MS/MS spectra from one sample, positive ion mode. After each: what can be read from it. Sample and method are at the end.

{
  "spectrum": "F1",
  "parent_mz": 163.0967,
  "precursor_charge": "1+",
  "msms": [[163.0968, 87, "C8H11N4+ precursor"], [146.0700, 3], [140.0809, 11], [136.0860, 41, "C7H10N3+ loss of HCN"], [123.0782, 24, "C6H9N3+•"], [122.0705, 100, "C6H8N3+ loss of C2H3N"], [121.0752, 5, "C7H9N2+ loss of CH2N2"], [121.0625, 1], [120.0548, 4], [110.0708, 1], [105.0445, 1], [98.0708, 2], [97.0754, 13, "C5H9N2+ loss of C3H2N2"], [95.0597, 12, "C5H7N2+ loss of C3H4N2"], [83.0600, 2], [82.0522, 26], [81.0443, 26, "C4H5N2+ loss of C4H6N2"], [79.0290, 2]]
}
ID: Ion formula C8H11N4+; adduct and structure open. tR 696 s.

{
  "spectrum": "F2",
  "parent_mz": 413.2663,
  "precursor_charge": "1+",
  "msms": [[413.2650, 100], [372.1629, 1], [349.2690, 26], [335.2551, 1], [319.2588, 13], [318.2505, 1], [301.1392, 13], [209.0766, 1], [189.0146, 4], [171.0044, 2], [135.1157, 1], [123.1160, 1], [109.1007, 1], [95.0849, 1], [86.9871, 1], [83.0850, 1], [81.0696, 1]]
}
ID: Unknown. tR 698 s.

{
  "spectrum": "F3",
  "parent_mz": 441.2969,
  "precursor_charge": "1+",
  "msms": [[373.2677, 26], [189.0896, 14, "C12H13O2+"], [177.0896, 19, "C11H13O2+"], [163.0745, 23, "C10H11O2+"], [161.0950, 18, "C11H13O+"], [159.1161, 16, "C12H15+"], [159.0795, 15, "C11H11O+"], [149.0956, 13, "C10H13O+"], [147.1160, 16, "C11H15+"], [145.1004, 22, "C11H13+"], [135.0795, 12, "C9H11O+"], [133.1001, 26, "C10H13+"], [131.0846, 16, "C10H11+"], [121.1002, 25, "C9H13+"], [119.0844, 22, "C9H11+"], [110.0719, 48], [109.1006, 18, "C8H13+"], [109.0641, 69, "C7H9O+"], [107.0848, 43, "C8H11+"], [105.0691, 32, "C8H9+"], [97.1005, 13, "C7H13+"], [95.0849, 40, "C7H11+"], [95.0484, 31, "C6H7O+"], [93.0692, 28, "C7H9+"], [91.0537, 20, "C7H7+"], [83.0851, 75, "C6H11+"], [81.0695, 100, "C6H9+"], [79.0538, 19, "C6H7+"]]
}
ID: Best ion formula, uncertain: C28H41O4+. tR 702 s.

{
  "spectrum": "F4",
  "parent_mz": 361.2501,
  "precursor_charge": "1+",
  "msms": [[361.2504, 100, "C26H33O+ precursor"], [265.1570, 6, "C19H21O+ loss of C7H12"], [264.1491, 17, "C19H20O+•"], [263.1418, 3, "C19H19O+ loss of C7H14"], [249.1261, 9, "C18H17O+ loss of C8H16"], [248.1182, 1], [247.1466, 5, "C19H19+ loss of C7H14O"], [245.1312, 1, "C19H17+ loss of C7H16O"], [237.1636, 1], [237.1266, 1, "C17H17O+ loss of C9H16"], [236.1553, 1], [235.1112, 1, "C17H15O+ loss of C9H18"], [232.1235, 2], [231.1161, 2, "C18H15+ loss of C8H18O"], [223.1466, 1, "C17H19+ loss of C9H14O"], [221.1309, 3, "C17H17+ loss of C9H16O"], [217.1004, 1, "C17H13+ loss of C9H20O"], [209.1309, 2, "C16H17+ loss of C10H16O"], [207.1165, 1, "C16H15+ loss of C10H18O"], [205.1001, 2, "C16H13+ loss of C10H20O"], [195.1158, 1, "C15H15+ loss of C11H18O"], [193.1000, 1, "C15H13+ loss of C11H20O"], [181.1001, 1, "C14H13+ loss of C12H20O"], [155.0842, 1, "C12H11+"], [109.1005, 1, "C8H13+"], [105.0693, 2, "C8H9+"], [97.1006, 17, "C7H13+"], [81.0696, 1, "C6H9+"]]
}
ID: The ion is best explained as C26H33O+. tR 705 s.

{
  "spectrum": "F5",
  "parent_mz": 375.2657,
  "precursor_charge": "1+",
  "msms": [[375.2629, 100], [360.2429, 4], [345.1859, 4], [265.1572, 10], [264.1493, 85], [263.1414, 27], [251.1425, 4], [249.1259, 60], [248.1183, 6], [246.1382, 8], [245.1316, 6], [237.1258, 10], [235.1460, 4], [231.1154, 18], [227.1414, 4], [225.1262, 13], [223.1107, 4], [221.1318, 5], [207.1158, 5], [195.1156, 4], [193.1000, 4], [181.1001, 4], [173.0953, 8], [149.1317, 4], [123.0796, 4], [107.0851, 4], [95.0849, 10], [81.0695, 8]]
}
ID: No annotation. tR 707 s.

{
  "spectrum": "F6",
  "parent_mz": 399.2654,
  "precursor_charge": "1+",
  "msms": [[399.2655, 100, "C29H35O+ precursor"], [381.2559, 6, "C29H33+ loss of H2O"], [338.1999, 5, "C26H26+•"], [329.1874, 11, "C24H25O+ loss of C5H10"], [323.1781, 5], [311.1776, 11, "C24H23+ loss of C5H12O"], [301.1575, 8, "C22H21O+ loss of C7H14"], [296.1534, 5], [273.1259, 20, "C20H17O+ loss of C9H18"], [261.1258, 6, "C19H17O+ loss of C10H18"], [245.1316, 6, "C19H17+ loss of C10H18O"], [235.1102, 31, "C17H15O+ loss of C12H20"], [233.1310, 8, "C18H17+ loss of C11H18O"], [231.1153, 7, "C18H15+ loss of C11H20O"], [221.0952, 20, "C16H13O+ loss of C13H22"], [219.1154, 6, "C17H15+ loss of C12H20O"], [192.0917, 5, "C15H12+•"], [191.1422, 5, "C13H19O+"], [149.1315, 52, "C11H17+"], [121.1004, 17, "C9H13+"], [121.0639, 9, "C8H9O+"], [107.0848, 22, "C8H11+"], [105.0693, 13, "C8H9+"], [97.1006, 6, "C7H13+"], [95.0851, 5, "C7H11+"], [93.0694, 9, "C7H9+"], [91.0535, 5, "C7H7+"], [81.0694, 9, "C6H9+"]]
}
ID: Precursor ion composition C29H35O+; no structure assigned. tR 708 s.

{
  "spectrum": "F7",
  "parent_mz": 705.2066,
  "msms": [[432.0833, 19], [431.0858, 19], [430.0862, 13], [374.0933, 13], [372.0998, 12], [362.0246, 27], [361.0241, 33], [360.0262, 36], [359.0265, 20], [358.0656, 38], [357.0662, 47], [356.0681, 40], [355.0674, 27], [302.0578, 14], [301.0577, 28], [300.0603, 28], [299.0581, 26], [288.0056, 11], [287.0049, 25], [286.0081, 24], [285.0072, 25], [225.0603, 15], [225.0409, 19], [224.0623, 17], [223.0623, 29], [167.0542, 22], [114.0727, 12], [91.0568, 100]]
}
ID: No confident match or formula. tR 710 s.

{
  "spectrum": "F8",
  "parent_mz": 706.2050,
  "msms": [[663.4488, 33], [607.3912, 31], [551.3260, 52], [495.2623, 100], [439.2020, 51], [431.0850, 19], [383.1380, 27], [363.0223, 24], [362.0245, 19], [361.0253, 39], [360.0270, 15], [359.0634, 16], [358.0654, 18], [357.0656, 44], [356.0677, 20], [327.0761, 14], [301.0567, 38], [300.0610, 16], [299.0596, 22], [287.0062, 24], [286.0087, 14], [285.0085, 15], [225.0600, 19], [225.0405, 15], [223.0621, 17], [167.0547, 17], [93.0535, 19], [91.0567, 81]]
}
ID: Not annotated. tR 711 s.

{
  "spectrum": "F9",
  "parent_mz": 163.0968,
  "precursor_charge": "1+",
  "msms": [[163.0968, 87, "C8H11N4+ precursor"], [146.0703, 2], [140.0811, 11], [136.0861, 40, "C7H10N3+ loss of HCN"], [123.0783, 24, "C6H9N3+•"], [122.0706, 100, "C6H8N3+ loss of C2H3N"], [121.0752, 5, "C7H9N2+ loss of CH2N2"], [121.0625, 2], [120.0548, 4], [110.0710, 1], [107.0599, 1], [105.0441, 1], [98.0707, 2], [97.0755, 14, "C5H9N2+ loss of C3H2N2"], [95.0598, 14, "C5H7N2+ loss of C3H4N2"], [83.0602, 1], [82.0522, 25], [81.0444, 27, "C4H5N2+ loss of C4H6N2"], [80.9475, 1], [79.0287, 3]]
}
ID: Ion formula C8H11N4+; adduct and structure open. tR 719 s.

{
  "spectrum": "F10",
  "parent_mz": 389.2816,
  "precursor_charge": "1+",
  "msms": [[389.2817, 100, "C28H37O+ precursor"], [374.2576, 6, "C27H34O+•"], [319.2039, 4, "C23H27O+ loss of C5H10"], [277.1577, 7, "C20H21O+ loss of C8H16"], [265.1566, 11, "C19H21O+ loss of C9H16"], [264.1489, 10, "C19H20O+•"], [263.1415, 16, "C19H19O+ loss of C9H18"], [249.1263, 13, "C18H17O+ loss of C10H20"], [248.1183, 4], [237.1259, 13, "C17H17O+ loss of C11H20"], [227.1420, 10, "C16H19O+ loss of C12H18"], [225.1263, 41, "C16H17O+ loss of C12H20"], [223.1108, 9, "C16H15O+ loss of C12H22"], [213.1262, 5, "C15H17O+ loss of C13H20"], [211.1105, 5, "C15H15O+ loss of C13H22"], [210.1028, 4], [209.1308, 5, "C16H17+ loss of C12H20O"], [207.1157, 5, "C16H15+ loss of C12H22O"], [199.1104, 6, "C14H15O+ loss of C14H22"], [173.0952, 20, "C12H13O+"], [163.1471, 10, "C12H19+"], [121.1004, 6, "C9H13+"], [109.1005, 8, "C8H13+"], [107.0850, 7, "C8H11+"], [97.1006, 4, "C7H13+"], [95.0849, 14, "C7H11+"], [83.0852, 11, "C6H11+"], [81.0696, 11, "C6H9+"]]
}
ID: The ion is best explained as C28H37O+. tR 721 s.

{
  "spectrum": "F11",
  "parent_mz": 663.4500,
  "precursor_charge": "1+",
  "msms": [[663.4452, 10, "C42H64O4P+ precursor"], [607.4883, 1], [607.3874, 32, "C38H56O4P+ loss of C4H8"], [551.3253, 52, "C34H48O4P+ loss of C8H16"], [495.2630, 100, "C30H40O4P+ loss of C12H24"], [439.2009, 62, "C26H32O4P+"], [383.1385, 40, "C22H24O4P+"], [327.0760, 26], [307.1078, 1], [251.0459, 1]]
}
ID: Putatively Tris(2,4-di-tert-butylphenyl)phosphate (C42H63O4P, [M+H]+): CC(C)(C)c1ccc(OP(=O)(Oc2ccc(C(C)(C)C)cc2C(C)(C)C)Oc2ccc(C(C)(C)C)cc2C(C)(C)C)c(C(C)(C)C)c1. tR 724 s.

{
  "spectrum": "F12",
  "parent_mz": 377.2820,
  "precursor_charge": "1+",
  "msms": [[377.2814, 100, "C27H37O+ precursor"], [329.8719, 2], [267.1727, 5, "C19H23O+ loss of C8H14"], [266.1649, 37, "C19H22O+•"], [265.1580, 12, "C19H21O+ loss of C8H16"], [251.1411, 11, "C18H19O+ loss of C9H18"], [241.1569, 3, "C17H21O+ loss of C10H16"], [237.1255, 4, "C17H17O+ loss of C10H20"], [225.1256, 5, "C16H17O+ loss of C11H20"], [223.1471, 3, "C17H19+ loss of C10H18O"], [221.1313, 2, "C17H17+ loss of C10H20O"], [195.1149, 3, "C15H15+ loss of C12H22O"], [187.1106, 2, "C13H15O+ loss of C14H22"], [174.9604, 2], [173.0950, 16, "C12H13O+"], [171.0798, 5, "C12H11O+"], [147.1154, 2, "C11H15+"], [119.0483, 8, "C8H7O+"], [111.1164, 8, "C8H15+"], [109.1007, 4, "C8H13+"], [95.0849, 5, "C7H11+"], [91.0540, 2, "C7H7+"], [83.0850, 3, "C6H11+"], [81.0695, 7, "C6H9+"]]
}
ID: Ion formula C27H37O+; adduct and structure open. tR 725 s.

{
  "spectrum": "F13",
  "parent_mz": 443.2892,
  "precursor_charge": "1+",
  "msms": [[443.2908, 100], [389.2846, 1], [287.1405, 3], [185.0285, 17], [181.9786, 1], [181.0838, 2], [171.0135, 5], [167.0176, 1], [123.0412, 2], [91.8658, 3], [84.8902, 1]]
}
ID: Unknown. tR 736 s.

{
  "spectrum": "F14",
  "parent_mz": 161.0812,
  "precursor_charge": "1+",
  "msms": [[161.0813, 79, "C8H9N4+ precursor"], [144.0550, 1], [139.0692, 1], [138.0653, 17], [137.9791, 17], [135.0657, 1], [134.0706, 13, "C7H8N3+ loss of HCN"], [123.9635, 8], [122.0704, 1], [121.0628, 59, "C6H7N3+•"], [120.0549, 100, "C6H6N3+ loss of C2H3N"], [119.0595, 2], [111.0546, 2], [108.0550, 1], [107.0599, 4], [96.0438, 2], [95.0598, 2], [93.0442, 18, "C5H5N2+ loss of C3H4N2"], [81.0443, 1], [79.0288, 13, "C4H3N2+ loss of C4H6N2"]]
}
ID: Ion formula C8H9N4+; adduct and structure open. tR 741 s.

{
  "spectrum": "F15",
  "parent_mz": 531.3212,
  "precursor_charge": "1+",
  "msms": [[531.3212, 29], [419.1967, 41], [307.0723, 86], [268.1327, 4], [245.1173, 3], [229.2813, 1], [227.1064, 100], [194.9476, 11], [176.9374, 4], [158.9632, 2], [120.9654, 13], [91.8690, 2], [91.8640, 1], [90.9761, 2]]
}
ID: Unknown. tR 747 s.

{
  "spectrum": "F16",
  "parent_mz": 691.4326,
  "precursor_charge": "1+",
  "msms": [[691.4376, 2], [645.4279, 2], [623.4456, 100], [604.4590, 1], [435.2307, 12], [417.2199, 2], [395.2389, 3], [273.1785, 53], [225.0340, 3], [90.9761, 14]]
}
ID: Not annotated. tR 749 s.

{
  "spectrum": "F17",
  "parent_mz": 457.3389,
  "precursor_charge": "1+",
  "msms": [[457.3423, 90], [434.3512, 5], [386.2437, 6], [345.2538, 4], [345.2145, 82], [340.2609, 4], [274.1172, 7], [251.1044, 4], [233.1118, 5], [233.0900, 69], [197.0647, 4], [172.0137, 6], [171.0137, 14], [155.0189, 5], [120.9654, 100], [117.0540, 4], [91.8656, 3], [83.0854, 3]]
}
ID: Unassigned. tR 752 s.

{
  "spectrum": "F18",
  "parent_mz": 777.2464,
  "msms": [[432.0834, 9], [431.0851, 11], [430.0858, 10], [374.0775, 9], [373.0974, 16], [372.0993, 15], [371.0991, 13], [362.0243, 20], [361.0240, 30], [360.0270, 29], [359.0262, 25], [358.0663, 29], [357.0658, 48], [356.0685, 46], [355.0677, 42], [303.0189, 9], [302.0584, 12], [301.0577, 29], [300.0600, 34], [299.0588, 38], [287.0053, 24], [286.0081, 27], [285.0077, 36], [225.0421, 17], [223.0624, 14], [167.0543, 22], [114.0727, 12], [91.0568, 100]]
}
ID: No annotation. tR 759 s.

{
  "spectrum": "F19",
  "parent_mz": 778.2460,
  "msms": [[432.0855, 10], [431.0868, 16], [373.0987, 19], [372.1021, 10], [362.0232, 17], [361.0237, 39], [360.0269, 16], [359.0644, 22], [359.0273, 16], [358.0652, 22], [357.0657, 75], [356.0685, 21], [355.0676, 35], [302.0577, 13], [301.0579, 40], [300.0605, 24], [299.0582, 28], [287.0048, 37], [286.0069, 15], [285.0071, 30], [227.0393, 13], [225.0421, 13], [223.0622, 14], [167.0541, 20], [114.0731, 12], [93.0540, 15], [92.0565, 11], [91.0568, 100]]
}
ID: Unknown. tR 759 s.

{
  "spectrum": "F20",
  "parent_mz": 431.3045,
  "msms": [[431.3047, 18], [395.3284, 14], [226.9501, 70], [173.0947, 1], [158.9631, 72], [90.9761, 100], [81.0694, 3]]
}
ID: No confident match or formula. tR 761 s.

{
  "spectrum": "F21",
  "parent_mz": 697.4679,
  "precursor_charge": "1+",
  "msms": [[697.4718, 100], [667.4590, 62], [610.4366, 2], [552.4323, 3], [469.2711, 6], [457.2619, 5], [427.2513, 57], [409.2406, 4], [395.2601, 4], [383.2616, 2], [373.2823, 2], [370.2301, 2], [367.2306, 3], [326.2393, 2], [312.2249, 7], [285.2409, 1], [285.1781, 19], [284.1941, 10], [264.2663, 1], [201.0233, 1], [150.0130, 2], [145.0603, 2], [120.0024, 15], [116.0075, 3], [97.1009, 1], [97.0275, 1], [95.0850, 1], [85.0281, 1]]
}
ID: Unknown. tR 775 s.

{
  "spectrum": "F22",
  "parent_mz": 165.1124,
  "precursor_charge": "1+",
  "msms": [[165.1124, 44, "C8H13N4+ precursor"], [148.0858, 100, "C8H10N3+ loss of NH3"], [124.0861, 48, "C6H10N3+ loss of C2H3N"], [107.0596, 91, "C6H7N2+ loss of C2H6N2"], [83.0599, 10, "C4H7N2+ loss of C4H6N2"]]
}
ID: Ion formula C8H13N4+; adduct and structure open. tR 784 s.

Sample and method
Source given for the study: environmental samples
Acquired on: Q Exactive
Preparation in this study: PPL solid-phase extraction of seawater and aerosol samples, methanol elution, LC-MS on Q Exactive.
Study design: Non-targeted metabolomics of solid-phase extracted dissolved organic matter from seawater and sea spray aerosol produced in a marine aerosol reactor tank during induced phytoplankton blooms. Samples come from several bloom stages and blanks.
Time: bloom 3
Extract: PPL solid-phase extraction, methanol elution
Material: seawater dissolved organic matter
Dataset: IIN - MART2018 Sea Spray Aerosol
Tags: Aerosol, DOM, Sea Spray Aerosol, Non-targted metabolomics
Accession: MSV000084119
